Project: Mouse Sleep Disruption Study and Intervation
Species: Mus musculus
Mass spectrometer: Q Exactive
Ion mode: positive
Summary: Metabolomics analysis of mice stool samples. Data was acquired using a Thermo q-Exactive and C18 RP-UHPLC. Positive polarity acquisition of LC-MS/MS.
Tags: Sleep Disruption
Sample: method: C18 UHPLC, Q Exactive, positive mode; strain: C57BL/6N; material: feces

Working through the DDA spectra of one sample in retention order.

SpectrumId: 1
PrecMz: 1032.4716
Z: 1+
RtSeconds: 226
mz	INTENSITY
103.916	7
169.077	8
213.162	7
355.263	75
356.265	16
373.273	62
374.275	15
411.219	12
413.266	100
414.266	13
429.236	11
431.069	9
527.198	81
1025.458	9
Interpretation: Unknown.

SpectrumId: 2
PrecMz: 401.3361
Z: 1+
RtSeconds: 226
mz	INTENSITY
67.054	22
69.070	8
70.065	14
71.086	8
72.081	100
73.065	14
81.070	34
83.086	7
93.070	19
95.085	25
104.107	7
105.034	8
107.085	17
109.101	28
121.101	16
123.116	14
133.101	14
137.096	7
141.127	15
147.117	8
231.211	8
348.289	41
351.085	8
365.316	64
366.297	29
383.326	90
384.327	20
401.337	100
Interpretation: C22H45N2O4+; most likely C22H44N2O4 as [M+H]+. No structure assigned.
Annotated peaks: 67.054 = C5H7+; 69.070 = C5H9+; 70.065 = C4H8N+; 71.086 = C5H11+; 72.081 = C4H10N+; 73.065 = C4H9O+; 81.070 = C6H9+; 83.086 = C6H11+; 93.070 = C7H9+; 95.085 = C7H11+; 104.107 = C5H14NO+; 105.034 = C7H5O+; 107.085 = C8H11+; 109.101 = C8H13+; 123.116 = C9H15+; 133.101 = C10H13+; 137.096 = C9H13O+; 141.127 = C9H17O+; 147.117 = C11H15+; 348.289 = C22H38NO2+ (loss of 2 H2O + NH3); 365.316 = C22H41N2O2+ (loss of 2 H2O); 366.297 = C22H40NO3+ (loss of H2O + NH3); 383.326 = C22H43N2O3+ (loss of H2O); 401.337 = precursor

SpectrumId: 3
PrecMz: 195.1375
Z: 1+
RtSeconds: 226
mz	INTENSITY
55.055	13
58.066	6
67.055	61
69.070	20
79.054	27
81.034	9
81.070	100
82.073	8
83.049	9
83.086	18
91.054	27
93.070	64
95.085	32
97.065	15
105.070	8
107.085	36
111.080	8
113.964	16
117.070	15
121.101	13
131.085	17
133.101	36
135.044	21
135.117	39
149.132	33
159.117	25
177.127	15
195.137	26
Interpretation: The ion is C12H19O2+.
Annotated peaks: 55.055 = C4H7+; 67.055 = C5H7+; 69.070 = C5H9+; 79.054 = C6H7+; 81.034 = C5H5O+; 81.070 = C6H9+; 83.049 = C5H7O+; 83.086 = C6H11+; 91.054 = C7H7+; 93.070 = C7H9+; 95.085 = C7H11+; 97.065 = C6H9O+ (loss of C6H10O); 105.070 = C8H9+ (loss of C4H10O2); 107.085 = C8H11+ (loss of C4H8O2); 111.080 = C7H11O+ (loss of C5H8O); 117.070 = C9H9+ (loss of C3H10O2); 131.085 = C10H11+ (loss of C2H8O2); 133.101 = C10H13+ (loss of C2H6O2); 135.117 = C10H15+ (loss of C2H4O2); 149.132 = C11H17+ (loss of CH2O2); 159.117 = C12H15+ (loss of 2 H2O); 177.127 = C12H17O+ (loss of H2O); 195.137 = precursor

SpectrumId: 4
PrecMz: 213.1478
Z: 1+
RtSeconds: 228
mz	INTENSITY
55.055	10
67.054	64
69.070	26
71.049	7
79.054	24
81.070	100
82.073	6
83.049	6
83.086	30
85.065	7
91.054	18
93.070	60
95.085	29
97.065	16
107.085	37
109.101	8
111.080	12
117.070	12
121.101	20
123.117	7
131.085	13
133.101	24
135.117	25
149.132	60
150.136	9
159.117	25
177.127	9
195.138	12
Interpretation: The ion is C12H21O3+.
Annotated peaks: 55.055 = C4H7+; 67.054 = C5H7+; 69.070 = C5H9+; 71.049 = C4H7O+; 79.054 = C6H7+; 81.070 = C6H9+; 83.049 = C5H7O+; 83.086 = C6H11+; 85.065 = C5H9O+; 91.054 = C7H7+; 93.070 = C7H9+; 95.085 = C7H11+; 97.065 = C6H9O+; 107.085 = C8H11+; 109.101 = C8H13+; 111.080 = C7H11O+; 117.070 = C9H9+ (loss of C3H12O3); 123.117 = C9H15+ (loss of C3H6O3); 131.085 = C10H11+ (loss of C2H10O3); 133.101 = C10H13+ (loss of C2H8O3); 135.117 = C10H15+ (loss of C2H6O3); 149.132 = C11H17+ (loss of CH2O2 + H2O); 159.117 = C12H15+ (loss of 3 H2O); 177.127 = C12H17O+ (loss of 2 H2O); 195.138 = C12H19O2+ (loss of H2O)

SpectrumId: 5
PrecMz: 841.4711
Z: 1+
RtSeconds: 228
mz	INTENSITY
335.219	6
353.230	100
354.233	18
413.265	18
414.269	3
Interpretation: Not annotated.

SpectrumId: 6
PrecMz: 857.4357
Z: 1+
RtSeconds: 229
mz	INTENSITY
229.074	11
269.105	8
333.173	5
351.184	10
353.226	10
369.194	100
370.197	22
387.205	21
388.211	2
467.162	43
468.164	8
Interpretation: No confident match or formula.

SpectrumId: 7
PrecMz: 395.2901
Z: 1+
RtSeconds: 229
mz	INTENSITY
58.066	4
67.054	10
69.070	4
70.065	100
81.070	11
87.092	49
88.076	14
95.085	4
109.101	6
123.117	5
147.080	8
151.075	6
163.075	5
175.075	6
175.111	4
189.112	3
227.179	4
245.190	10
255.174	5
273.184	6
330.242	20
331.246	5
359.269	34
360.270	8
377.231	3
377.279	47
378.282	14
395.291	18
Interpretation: C22H39N2O4+; most likely C22H38N2O4 as [M+H]+. No structure assigned.
Annotated peaks: 67.054 = C5H7+; 69.070 = C5H9+; 70.065 = C4H8N+; 81.070 = C6H9+; 87.092 = C4H11N2+; 88.076 = C4H10NO+; 95.085 = C7H11+; 109.101 = C8H13+; 123.117 = C9H15+; 147.080 = C10H11O+; 151.075 = C9H11O2+; 163.075 = C10H11O2+; 175.075 = C11H11O2+; 175.111 = C12H15O+; 245.190 = C17H25O+; 330.242 = C21H32NO2+ (loss of CH7NO2); 359.269 = C22H35N2O2+ (loss of 2 H2O); 377.279 = C22H37N2O3+ (loss of H2O); 395.291 = precursor

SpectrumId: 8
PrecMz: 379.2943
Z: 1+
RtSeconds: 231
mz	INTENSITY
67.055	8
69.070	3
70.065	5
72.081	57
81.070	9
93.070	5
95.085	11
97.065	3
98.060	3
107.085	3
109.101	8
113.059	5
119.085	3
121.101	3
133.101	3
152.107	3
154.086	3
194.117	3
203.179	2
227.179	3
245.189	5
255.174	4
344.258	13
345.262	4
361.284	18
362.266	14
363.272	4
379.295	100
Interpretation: C22H39N2O3+; most likely C22H38N2O3 as [M+H]+. No structure assigned.
Annotated peaks: 67.055 = C5H7+; 69.070 = C5H9+; 70.065 = C4H8N+; 72.081 = C4H10N+; 81.070 = C6H9+; 93.070 = C7H9+; 95.085 = C7H11+; 97.065 = C6H9O+; 98.060 = C5H8NO+; 107.085 = C8H11+; 109.101 = C8H13+; 113.059 = C6H9O2+; 119.085 = C9H11+; 133.101 = C10H13+; 152.107 = C9H14NO+; 154.086 = C8H12NO2+; 194.117 = C11H16NO2+; 203.179 = C15H23+; 245.189 = C17H25O+; 344.258 = C22H34NO2+ (loss of H2O + NH3); 361.284 = C22H37N2O2+ (loss of H2O); 362.266 = C22H36NO3+ (loss of NH3); 379.295 = precursor

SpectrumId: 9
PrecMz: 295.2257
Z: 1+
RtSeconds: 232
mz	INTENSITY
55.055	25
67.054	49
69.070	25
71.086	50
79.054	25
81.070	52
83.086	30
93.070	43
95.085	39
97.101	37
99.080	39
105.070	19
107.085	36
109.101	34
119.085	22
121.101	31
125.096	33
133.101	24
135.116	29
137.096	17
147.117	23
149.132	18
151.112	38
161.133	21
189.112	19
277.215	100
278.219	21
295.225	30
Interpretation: The ion is C18H31O3+.
Annotated peaks: 55.055 = C4H7+; 67.054 = C5H7+; 69.070 = C5H9+; 71.086 = C5H11+; 79.054 = C6H7+; 81.070 = C6H9+; 83.086 = C6H11+; 93.070 = C7H9+; 95.085 = C7H11+; 97.101 = C7H13+; 99.080 = C6H11O+; 105.070 = C8H9+; 107.085 = C8H11+; 109.101 = C8H13+; 119.085 = C9H11+; 125.096 = C8H13O+; 133.101 = C10H13+; 135.116 = C10H15+; 137.096 = C9H13O+; 147.117 = C11H15+; 149.132 = C11H17+; 151.112 = C10H15O+; 161.133 = C12H17+; 277.215 = C18H29O2+ (loss of H2O); 295.225 = precursor

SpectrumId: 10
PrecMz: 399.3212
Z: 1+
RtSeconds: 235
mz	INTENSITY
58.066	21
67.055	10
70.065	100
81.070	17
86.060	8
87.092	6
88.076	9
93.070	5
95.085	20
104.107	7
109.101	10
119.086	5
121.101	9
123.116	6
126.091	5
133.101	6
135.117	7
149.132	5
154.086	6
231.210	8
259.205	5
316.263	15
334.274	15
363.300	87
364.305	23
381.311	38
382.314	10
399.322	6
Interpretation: The ion is C22H43N2O4+.
Annotated peaks: 58.066 = C3H8N+; 67.055 = C5H7+; 70.065 = C4H8N+; 81.070 = C6H9+; 86.060 = C4H8NO+; 87.092 = C4H11N2+; 88.076 = C4H10NO+; 93.070 = C7H9+; 95.085 = C7H11+; 104.107 = C5H14NO+; 109.101 = C8H13+; 119.086 = C9H11+; 123.116 = C9H15+; 126.091 = C7H12NO+; 133.101 = C10H13+; 135.117 = C10H15+; 149.132 = C11H17+; 154.086 = C8H12NO2+; 316.263 = C21H34NO+ (loss of CH9NO3); 334.274 = C21H36NO2+ (loss of CH7NO2); 363.300 = C22H39N2O2+ (loss of 2 H2O); 381.311 = C22H41N2O3+ (loss of H2O); 399.322 = precursor

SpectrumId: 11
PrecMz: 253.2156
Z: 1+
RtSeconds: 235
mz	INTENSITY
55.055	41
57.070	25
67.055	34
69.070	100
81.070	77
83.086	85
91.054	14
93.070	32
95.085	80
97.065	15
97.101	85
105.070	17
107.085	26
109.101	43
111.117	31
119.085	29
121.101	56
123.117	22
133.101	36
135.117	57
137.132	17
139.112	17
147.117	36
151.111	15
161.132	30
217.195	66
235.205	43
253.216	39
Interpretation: The ion is C16H29O2+.
Annotated peaks: 55.055 = C4H7+; 57.070 = C4H9+; 67.055 = C5H7+; 69.070 = C5H9+; 81.070 = C6H9+; 83.086 = C6H11+; 91.054 = C7H7+; 93.070 = C7H9+; 95.085 = C7H11+; 97.065 = C6H9O+; 97.101 = C7H13+; 105.070 = C8H9+; 107.085 = C8H11+; 109.101 = C8H13+; 111.117 = C8H15+; 119.085 = C9H11+; 123.117 = C9H15+; 133.101 = C10H13+; 135.117 = C10H15+; 137.132 = C10H17+; 139.112 = C9H15O+; 151.111 = C10H15O+; 217.195 = C16H25+ (loss of 2 H2O); 235.205 = C16H27O+ (loss of H2O); 253.216 = precursor

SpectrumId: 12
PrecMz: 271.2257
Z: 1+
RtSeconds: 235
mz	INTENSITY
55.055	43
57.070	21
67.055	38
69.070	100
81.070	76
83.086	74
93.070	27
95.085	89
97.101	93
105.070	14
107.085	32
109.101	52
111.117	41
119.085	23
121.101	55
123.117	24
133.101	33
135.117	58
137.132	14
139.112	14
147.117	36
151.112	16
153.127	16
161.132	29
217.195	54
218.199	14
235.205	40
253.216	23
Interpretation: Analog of 16-hydroxypalmitic acid (O=C(O)CCCCCCCCCCCCCCCO); mass difference -2.0157, -H2. Ion C16H31O3+, neutral C16H30O3. Reads as two fewer hydrogens (one more ring or double bond). The formula is firmer than the structure.
Annotated peaks: 55.055 = C4H7+; 57.070 = C4H9+; 67.055 = C5H7+; 69.070 = C5H9+; 81.070 = C6H9+; 83.086 = C6H11+; 93.070 = C7H9+; 95.085 = C7H11+; 97.101 = C7H13+; 105.070 = C8H9+; 107.085 = C8H11+; 109.101 = C8H13+; 111.117 = C8H15+; 119.085 = C9H11+; 123.117 = C9H15+; 133.101 = C10H13+; 135.117 = C10H15+; 137.132 = C10H17+; 139.112 = C9H15O+; 147.117 = C11H15+; 153.127 = C10H17O+; 217.195 = C16H25+ (loss of 3 H2O); 235.205 = C16H27O+ (loss of 2 H2O); 253.216 = C16H29O2+ (loss of H2O)

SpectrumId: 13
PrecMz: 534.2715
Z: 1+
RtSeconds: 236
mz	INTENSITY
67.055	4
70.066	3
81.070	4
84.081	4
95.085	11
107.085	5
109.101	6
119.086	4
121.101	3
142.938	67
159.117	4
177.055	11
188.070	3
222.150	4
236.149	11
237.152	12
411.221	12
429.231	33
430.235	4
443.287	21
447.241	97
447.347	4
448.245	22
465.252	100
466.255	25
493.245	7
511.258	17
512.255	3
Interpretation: Unknown.

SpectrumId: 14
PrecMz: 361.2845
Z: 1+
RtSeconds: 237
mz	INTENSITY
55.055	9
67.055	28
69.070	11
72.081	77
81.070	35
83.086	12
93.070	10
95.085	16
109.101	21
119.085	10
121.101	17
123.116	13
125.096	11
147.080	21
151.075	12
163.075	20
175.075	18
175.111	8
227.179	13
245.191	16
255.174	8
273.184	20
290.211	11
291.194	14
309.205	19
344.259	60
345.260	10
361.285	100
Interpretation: The ion is C22H37N2O2+.
Annotated peaks: 55.055 = C4H7+; 67.055 = C5H7+; 69.070 = C5H9+; 72.081 = C4H10N+; 81.070 = C6H9+; 83.086 = C6H11+; 93.070 = C7H9+; 95.085 = C7H11+; 109.101 = C8H13+; 119.085 = C9H11+; 123.116 = C9H15+; 125.096 = C8H13O+; 147.080 = C10H11O+; 151.075 = C9H11O2+; 163.075 = C10H11O2+; 175.075 = C11H11O2+; 175.111 = C12H15O+; 227.179 = C17H23+; 245.191 = C17H25O+; 273.184 = C18H25O2+ (loss of C4H12N2); 290.211 = C18H28NO2+ (loss of C4H9N); 344.259 = C22H34NO2+ (loss of NH3); 361.285 = precursor

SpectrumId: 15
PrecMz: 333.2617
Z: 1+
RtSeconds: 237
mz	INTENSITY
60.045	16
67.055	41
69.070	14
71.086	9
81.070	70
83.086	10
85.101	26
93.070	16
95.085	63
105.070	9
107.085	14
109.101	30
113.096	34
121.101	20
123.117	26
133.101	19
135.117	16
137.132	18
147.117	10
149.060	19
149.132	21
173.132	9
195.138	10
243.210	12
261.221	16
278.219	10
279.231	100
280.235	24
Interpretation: C18H37O5+; most likely C18H36O5 as [M+H]+. No structure assigned.
Annotated peaks: 67.055 = C5H7+; 69.070 = C5H9+; 71.086 = C5H11+; 81.070 = C6H9+; 83.086 = C6H11+; 85.101 = C6H13+; 93.070 = C7H9+; 95.085 = C7H11+; 105.070 = C8H9+; 107.085 = C8H11+; 109.101 = C8H13+; 113.096 = C7H13O+; 123.117 = C9H15+; 133.101 = C10H13+; 135.117 = C10H15+; 137.132 = C10H17+; 147.117 = C11H15+; 149.132 = C11H17+; 173.132 = C13H17+; 243.210 = C18H27+ (loss of H10O5); 261.221 = C18H29O+ (loss of H8O4); 279.231 = C18H31O2+ (loss of 3 H2O)
Ranked candidates for C18H36O5 [M+H]+: CCCCCC(O)C(O)CC(O)CCCCCCCCC(=O)O (in silico): 5%; 9,10,13-trihydroxystearic acid, CCCCCC(O)CCC(O)C(O)CCCCCCCC(=O)O: 4%; 9,12,13-trihydroxyoctadecanoic acid, CCCCCC(O)C(O)CCC(O)CCCCCCCC(=O)O (in silico): 3%; none of these: 88%

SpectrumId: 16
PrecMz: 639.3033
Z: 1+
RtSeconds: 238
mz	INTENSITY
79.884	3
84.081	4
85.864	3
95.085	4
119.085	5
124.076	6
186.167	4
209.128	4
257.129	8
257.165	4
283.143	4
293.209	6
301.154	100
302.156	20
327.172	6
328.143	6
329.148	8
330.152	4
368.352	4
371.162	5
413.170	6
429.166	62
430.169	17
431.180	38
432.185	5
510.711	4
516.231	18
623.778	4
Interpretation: Unknown.

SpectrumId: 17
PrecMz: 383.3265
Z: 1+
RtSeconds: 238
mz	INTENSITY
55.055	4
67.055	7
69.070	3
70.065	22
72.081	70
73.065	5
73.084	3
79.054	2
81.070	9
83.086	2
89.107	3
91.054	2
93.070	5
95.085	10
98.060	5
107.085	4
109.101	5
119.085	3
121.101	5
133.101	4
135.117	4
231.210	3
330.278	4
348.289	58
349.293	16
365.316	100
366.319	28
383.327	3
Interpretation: C22H43N2O3+; most likely C22H42N2O3 as [M+H]+. No structure assigned.
Annotated peaks: 55.055 = C4H7+; 67.055 = C5H7+; 70.065 = C4H8N+; 72.081 = C4H10N+; 73.065 = C4H9O+; 81.070 = C6H9+; 93.070 = C7H9+; 95.085 = C7H11+; 98.060 = C5H8NO+; 109.101 = C8H13+; 330.278 = C22H36NO+ (loss of 2 H2O + NH3); 348.289 = C22H38NO2+ (loss of H2O + NH3); 365.316 = C22H41N2O2+ (loss of H2O); 383.327 = precursor

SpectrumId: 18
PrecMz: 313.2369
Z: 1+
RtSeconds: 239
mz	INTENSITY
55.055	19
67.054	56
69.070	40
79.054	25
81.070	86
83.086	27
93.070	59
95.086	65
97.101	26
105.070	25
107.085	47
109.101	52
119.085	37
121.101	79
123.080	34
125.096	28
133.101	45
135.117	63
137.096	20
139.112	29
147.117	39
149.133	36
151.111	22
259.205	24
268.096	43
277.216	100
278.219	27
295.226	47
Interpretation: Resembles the [M+H-H2O]+ spectrum of FA 18:2;O3 (m/z 311.2217); the precursor differs by +H2. Ion formula C18H33O4+. Probably two more hydrogens (a reduced form); the site is not known. The scaffold is a hypothesis.
Annotated peaks: 55.055 = C4H7+; 67.054 = C5H7+; 69.070 = C5H9+; 79.054 = C6H7+; 81.070 = C6H9+; 83.086 = C6H11+; 93.070 = C7H9+; 95.086 = C7H11+; 97.101 = C7H13+; 105.070 = C8H9+; 107.085 = C8H11+; 109.101 = C8H13+; 119.085 = C9H11+; 123.080 = C8H11O+; 125.096 = C8H13O+; 133.101 = C10H13+; 135.117 = C10H15+; 137.096 = C9H13O+; 139.112 = C9H15O+; 147.117 = C11H15+; 149.133 = C11H17+; 151.111 = C10H15O+; 259.205 = C18H27O+ (loss of 3 H2O); 277.216 = C18H29O2+ (loss of 2 H2O); 295.226 = C18H31O3+ (loss of H2O)

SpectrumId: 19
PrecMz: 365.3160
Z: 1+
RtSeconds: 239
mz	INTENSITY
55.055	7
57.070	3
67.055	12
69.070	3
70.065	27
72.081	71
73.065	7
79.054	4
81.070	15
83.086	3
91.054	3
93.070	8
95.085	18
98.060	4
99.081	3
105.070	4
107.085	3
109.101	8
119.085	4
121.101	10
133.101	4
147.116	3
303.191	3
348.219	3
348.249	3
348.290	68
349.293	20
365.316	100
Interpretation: Tentative composition C22H41N2O2+.
Annotated peaks: 55.055 = C4H7+; 57.070 = C4H9+; 67.055 = C5H7+; 69.070 = C5H9+; 70.065 = C4H8N+; 72.081 = C4H10N+; 73.065 = C4H9O+; 79.054 = C6H7+; 81.070 = C6H9+; 83.086 = C6H11+; 91.054 = C7H7+; 93.070 = C7H9+; 95.085 = C7H11+; 98.060 = C5H8NO+; 105.070 = C8H9+; 107.085 = C8H11+; 109.101 = C8H13+; 119.085 = C9H11+; 133.101 = C10H13+; 348.290 = C22H38NO2+ (loss of NH3); 365.316 = precursor

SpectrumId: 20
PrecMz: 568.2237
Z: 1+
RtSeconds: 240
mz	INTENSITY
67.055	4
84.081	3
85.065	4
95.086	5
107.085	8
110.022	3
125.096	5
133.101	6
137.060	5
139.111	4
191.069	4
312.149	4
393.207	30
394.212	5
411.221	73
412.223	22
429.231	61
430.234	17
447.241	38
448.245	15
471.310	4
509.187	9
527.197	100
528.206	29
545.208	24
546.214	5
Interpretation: No confident match or formula.

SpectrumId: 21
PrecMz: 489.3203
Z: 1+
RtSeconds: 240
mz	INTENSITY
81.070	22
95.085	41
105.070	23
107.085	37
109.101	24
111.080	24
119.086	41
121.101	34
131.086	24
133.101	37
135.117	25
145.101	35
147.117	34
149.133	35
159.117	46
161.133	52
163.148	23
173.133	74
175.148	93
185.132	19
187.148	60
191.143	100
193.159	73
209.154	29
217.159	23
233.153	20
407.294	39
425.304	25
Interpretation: C29H45O6+; most likely C29H44O6 as [M+H]+. No structure assigned.
Annotated peaks: 81.070 = C6H9+; 95.085 = C7H11+; 105.070 = C8H9+; 107.085 = C8H11+; 109.101 = C8H13+; 111.080 = C7H11O+; 119.086 = C9H11+; 131.086 = C10H11+; 133.101 = C10H13+; 135.117 = C10H15+; 145.101 = C11H13+; 147.117 = C11H15+; 149.133 = C11H17+; 159.117 = C12H15+; 161.133 = C12H17+; 163.148 = C12H19+; 173.133 = C13H17+; 175.148 = C13H19+; 185.132 = C14H17+; 187.148 = C14H19+; 191.143 = C13H19O+; 193.159 = C13H21O+; 209.154 = C13H21O2+; 217.159 = C15H21O+; 233.153 = C15H21O2+; 407.294 = C28H39O2+ (loss of CH6O4); 425.304 = C28H41O3+ (loss of CH2O2 + H2O)
Ranked candidates for C29H44O6 [M+H]+: CC1(C)CCC2(C(=O)O)CCC3=C(CCC4C3(C)CCC3C4(C)CC(O)C(O)C3(C)C(=O)O)C2C1: 16%; none of these: 84%

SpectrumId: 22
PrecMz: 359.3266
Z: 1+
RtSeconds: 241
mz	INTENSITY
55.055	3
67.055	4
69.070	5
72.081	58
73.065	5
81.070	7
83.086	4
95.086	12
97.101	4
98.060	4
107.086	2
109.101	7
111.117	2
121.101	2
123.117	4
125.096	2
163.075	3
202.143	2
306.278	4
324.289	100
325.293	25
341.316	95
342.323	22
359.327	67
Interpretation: C20H43N2O3+; most likely C20H42N2O3 as [M+H]+. No structure assigned.
Annotated peaks: 69.070 = C5H9+; 72.081 = C4H10N+; 73.065 = C4H9O+; 81.070 = C6H9+; 95.086 = C7H11+; 109.101 = C8H13+; 306.278 = C20H36NO+ (loss of 2 H2O + NH3); 324.289 = C20H38NO2+ (loss of H2O + NH3); 341.316 = C20H41N2O2+ (loss of H2O); 359.327 = precursor
Ranked candidates for C20H42N2O3 [M+H]+: NCCCCNC(=O)CCCCCCCCC(O)CCCCCCO (in silico): 9%; NCCCCNC(=O)CCCCCCCC(O)CCCCCCCO (in silico): 7%; none of these: 84%
